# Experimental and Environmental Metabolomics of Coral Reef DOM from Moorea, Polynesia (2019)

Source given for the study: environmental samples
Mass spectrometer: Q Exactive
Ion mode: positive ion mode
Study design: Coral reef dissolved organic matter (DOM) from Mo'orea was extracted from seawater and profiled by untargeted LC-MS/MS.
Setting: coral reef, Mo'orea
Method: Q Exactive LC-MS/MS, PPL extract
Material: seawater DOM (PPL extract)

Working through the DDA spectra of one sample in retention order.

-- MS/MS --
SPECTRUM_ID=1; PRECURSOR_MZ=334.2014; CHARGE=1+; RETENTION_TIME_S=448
81.070;10[C6H9+] 139.003;12 157.013;18 193.086;9[C11H13O3+] 221.081;18[C12H13O4+] 243.141;9 257.130;11 260.092;14
267.159;8[C15H23O4+ loss of C4H5N] 271.134;12[C17H19O3+ loss of C2H9NO] 285.134;9 289.144;13[C17H21O4+ loss of C2H7N] 299.164;18[C19H23O3+ loss of H2O + NH3] 302.103;15 316.195;15 317.139;11
317.175;15[C19H25O4+ loss of NH3] 334.204;100[C19H28NO4+ (precursor)]
Result: The ion is C19H28NO4+.

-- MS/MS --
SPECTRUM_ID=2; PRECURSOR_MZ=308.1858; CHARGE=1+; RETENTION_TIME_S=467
93.070;9 107.086;6[C8H11+] 123.081;3[C8H11O+] 135.081;4[C9H11O+] 151.076;16[C9H11O2+] 153.091;28[C9H13O2+] 171.081;7 173.096;4[C12H13O+]
199.149;6[C15H19+] 201.165;3 217.159;9[C15H21O+ loss of C2H5NO3] 227.144;27[C16H19O+ loss of CH7NO3] 229.159;3 245.154;40[C16H21O2+ loss of CH5NO2] 255.139;5[C17H19O2+ loss of 2 H2O + NH3] 273.149;78[C17H21O3+ loss of H2O + NH3]
291.159;100[C17H23O4+ loss of NH3] 308.188;14[C17H26NO4+ (precursor)]
Result: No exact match. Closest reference: Ambrosic acid, C=C(C(=O)O)C1CC2(C)C(=O)CCC23OC1CC3C ([M+NH4]+ 282.1700), shifted by +26.0157 (+C2H2). So [M+NH4]+ of C17H22O4. The link is tentative.

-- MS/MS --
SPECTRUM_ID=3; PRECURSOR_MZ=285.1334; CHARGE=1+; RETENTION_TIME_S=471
81.070;5[C6H9+] 93.070;4 95.086;5[C7H11+] 107.086;5[C8H11+] 109.065;4 109.101;5[C8H13+] 111.008;6[C5H3O3+] 113.023;7[C5H5O3+]
119.086;6[C9H11+] 121.101;5[C9H13+] 133.101;5[C10H13+] 139.003;68 147.045;5[C9H7O2+] 157.013;100[C6H5O5+] 175.112;4 207.138;4[C13H19O2+ loss of CH2O4]
211.061;4[C10H11O5+ loss of C4H10O] 235.133;4
Result: The ion is C14H21O6+.

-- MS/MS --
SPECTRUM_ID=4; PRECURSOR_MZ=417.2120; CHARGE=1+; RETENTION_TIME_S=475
111.008;4[C5H3O3+] 115.076;56[C6H11O2+] 127.112;6[C8H15O+] 129.018;55[C5H5O4+] 139.003;46 157.013;100[C6H5O5+] 183.066;11[C9H11O4+] 185.081;22[C9H13O4+]
192.138;11 193.142;7 211.060;34[C10H11O5+] 213.076;7[C10H13O5+] 226.253;10 261.131;4 267.122;7[C14H19O5+] 285.134;5[C14H21O6+]
357.192;24[C18H29O7+ loss of C2H4O2] 399.207;6
Result: The ion is C20H33O9+.

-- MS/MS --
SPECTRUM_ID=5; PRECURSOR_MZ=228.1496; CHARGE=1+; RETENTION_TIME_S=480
81.070;2[C6H9+] 83.049;2 95.086;3[C7H11+] 96.089;1 100.112;1[C6H14N+] 109.101;2[C8H13+] 122.105;1 129.070;8[C10H9+ loss of C4H9N3]
150.100;1 151.148;1 167.086;1[C13H11+ loss of CH7N3] 171.103;1 175.149;1 178.167;3 184.112;18[C13H14N+ loss of CH4N2] 196.106;1
211.123;4[C14H15N2+ loss of NH3] 228.150;100[C14H18N3+ (precursor)]
Result: Tentative composition C14H18N3+.

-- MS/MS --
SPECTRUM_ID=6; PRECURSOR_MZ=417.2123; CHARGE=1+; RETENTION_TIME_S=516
85.029;100[C4H5O2+] 99.044;8[C5H7O2+] 115.076;57[C6H11O2+] 119.049;5[C8H7O+] 129.018;33[C5H5O4+] 139.003;23 157.013;49[C6H5O5+] 183.065;7[C9H11O4+]
185.081;12[C9H13O4+] 192.138;16 193.142;13 211.060;8[C10H11O5+] 218.126;6 225.196;17 226.200;18 285.133;8[C14H21O6+]
340.257;10 357.192;16[C18H29O7+ loss of C2H4O2]
Result: The ion is C20H33O9+.

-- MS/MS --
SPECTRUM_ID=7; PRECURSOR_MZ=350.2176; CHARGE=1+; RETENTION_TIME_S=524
129.018;100[C5H5O4+] 139.002;7 157.014;18[C6H5O5+] 158.967;8 159.117;7[C12H15+] 185.081;78[C9H13O4+] 193.086;10 203.091;11[C9H15O5+]
259.154;11[C13H23O5+ loss of C3H9NO2] 269.157;7 269.189;7 287.165;12 297.186;10 315.159;16 315.197;22 332.295;7
333.170;23 333.207;15
Result: C16H32NO7+; most likely C16H28O7 as [M+NH4]+. No structure assigned.

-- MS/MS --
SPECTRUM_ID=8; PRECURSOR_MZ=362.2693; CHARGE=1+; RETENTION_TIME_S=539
85.101;2[C6H13+] 88.076;2[C4H10NO+] 121.065;1 149.060;10[C9H9O2+] 157.086;1 177.091;1 191.107;7[C12H15O2+] 205.122;1
219.138;1 275.201;26[C18H27O2+ loss of C4H9NO] 327.160;1 345.171;1 362.270;100[C22H36NO3+ (precursor)]
Result: The ion is C22H36NO3+.

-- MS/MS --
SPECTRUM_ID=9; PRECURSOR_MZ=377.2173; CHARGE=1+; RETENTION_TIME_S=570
111.008;5[C5H3O3+] 129.018;100[C5H5O4+] 139.003;7 157.013;13[C6H5O5+] 183.065;3 185.081;48[C9H13O4+] 259.154;3 341.196;4[C18H29O6+ loss of 2 H2O]
Result: C18H33O8+; most likely C18H32O8 as [M+H]+. No structure assigned. Likely class: Carboxylic acids and derivatives.

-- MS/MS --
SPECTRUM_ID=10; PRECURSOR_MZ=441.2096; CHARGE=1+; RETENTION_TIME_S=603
207.063;1 223.058;1 297.131;5[C13H22NaO6+] 309.131;8[C14H22NaO6+] 325.126;1 327.142;2[C14H24NaO7+] 369.152;11[C16H26NaO8+ loss of C4H8O] 381.189;35[C18H30NaO7+ loss of C2H4O2]
423.384;1 441.210;100[C20H34NaO9+ (precursor)]
Result: C20H34NaO9+; most likely C20H34O9 as [M+Na]+. No structure assigned.
